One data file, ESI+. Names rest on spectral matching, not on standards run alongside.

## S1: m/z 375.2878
- [357.2764,100%] [C24H37O2+ loss of H2O]
- [339.2651,45%] [C24H35O+ loss of 2 H2O]
- [358.2824,27%]
- [355.2644,19%]
- [133.0996,18%] [C10H13+]
- [261.1262,15%]
- [301.2219,14%]
- [81.0791,11%]
- [340.2753,10%]
- [149.1297,10%]
- [135.1112,10%]
- [181.1188,9%]
- [253.1937,9%]
- [181.1035,9%]
- [322.2584,9%]
- [107.0820,8%]
- [185.1227,8%]
- [230.1563,8%]
- [85.0632,8%] [C5H9O+]
- [189.1622,8%] [C14H21+ loss of C10H18O3]
- [203.1454,8%]
- [243.1800,8%]
- [298.2119,7%]
- [235.1567,7%]
- [320.2580,7%]
- [159.1173,7%] [C12H15+]
- [229.1949,7%] [C17H25+ loss of C7H14O3]
- [139.1113,6%] [C9H15O+]
- [221.1534,6%] [C14H21O2+ loss of C10H18O]
- [259.1321,6%]
- [175.1499,6%]
- [217.1935,6%] [C16H25+ loss of C8H14O3]
- [192.1444,6%]
- [200.1199,6%]
- [263.0883,6%]
- [360.2888,5%]
Interpretation: The ion is C24H39O3+. Elutes at 3.7 min.

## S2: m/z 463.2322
- [287.2009,100%] [C19H27O2+ loss of C6H8O6]
- [463.2336,37%] [precursor]
- [205.1220,24%] [C13H17O2+]
- [191.1064,20%] [C12H15O2+]
- [288.2033,18%]
- [141.0168,17%] [C6H5O4+]
- [271.2433,10%] [C20H31+ loss of C5H4O8]
- [367.1405,9%] [C18H23O8+ loss of C7H12]
- [159.0286,8%] [C6H7O5+]
- [445.2229,4%] [C25H33O7+ loss of H2O]
- [165.0900,4%]
- [206.1239,4%]
- [245.1555,4%]
- [289.2069,4%]
- [192.1090,3%]
- [285.1869,3%]
- [217.1196,3%]
Interpretation: The ion is C25H35O8+. Elutes at 3.8 min.

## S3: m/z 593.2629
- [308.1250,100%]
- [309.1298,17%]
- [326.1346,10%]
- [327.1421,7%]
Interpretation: The ion is C34H38N2NaO6+. Elutes at 3.9 min.

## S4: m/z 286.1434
- [286.1436,100%] [precursor]
- [201.0540,48%] [C12H9O3+ loss of C5H11N]
- [135.0427,7%] [C8H7O2+ loss of C9H13NO]
- [202.0579,5%]
- [143.0487,3%] [C10H7O+ loss of C7H13NO2]
- [171.0430,2%] [C11H7O2+ loss of C6H13NO]
- [173.0581,2%] [C11H9O2+ loss of C6H11NO]
Interpretation: [M+H]+ of Piperine (C17H19NO3); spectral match. O=C(C=CC=Cc1ccc2c(c1)OCO2)N1CCCCC1. Elutes at 3.9 min.

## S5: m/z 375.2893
- [357.2787,100%] [C24H37O2+ loss of H2O]
- [358.2787,35%]
- [215.1744,17%]
- [193.1208,16%] [C12H17O2+ loss of C12H22O]
- [209.1513,14%] [C13H21O2+ loss of C11H18O]
- [187.1492,13%] [C14H19+ loss of C10H20O3]
- [121.1006,13%] [C9H13+]
- [243.2078,13%] [C18H27+ loss of C6H12O3]
- [161.1294,12%]
- [337.2482,12%]
- [213.1556,11%]
- [301.2267,11%]
- [339.2740,10%]
- [203.1405,10%] [C14H19O+ loss of C10H20O2]
- [337.1794,10%]
- [105.0700,9%] [C8H9+]
- [155.1035,9%]
- [119.0847,9%] [C9H11+]
- [149.1302,8%] [C11H17+]
- [95.0846,8%] [C7H11+]
- [235.1803,8%]
- [145.1001,8%] [C11H13+]
- [219.1866,8%]
- [218.2008,7%]
- [373.2709,7%]
- [163.1525,7%]
- [199.1433,7%]
- [332.8542,7%]
- [339.1908,7%]
- [345.1394,7%]
- [124.1171,7%]
- [201.1612,7%] [C15H21+ loss of C9H18O3]
- [135.1158,7%] [C10H15+]
- [136.1225,7%]
- [227.1831,7%]
- [328.9282,7%]
Interpretation: The ion is C24H39O3+. Elutes at 4.1 min.

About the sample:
Sample origin: Homo sapiens
Acquired on: maXis
Preparation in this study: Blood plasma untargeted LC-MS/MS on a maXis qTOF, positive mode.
Clinical group: after antibiotics
Material: blood plasma
Method: LC-MS/MS positive mode maXis
Time: 240 min after dosing
Treatment: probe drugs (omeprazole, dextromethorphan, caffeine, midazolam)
Dataset: INN - Drug Metabolism Blood
Keywords: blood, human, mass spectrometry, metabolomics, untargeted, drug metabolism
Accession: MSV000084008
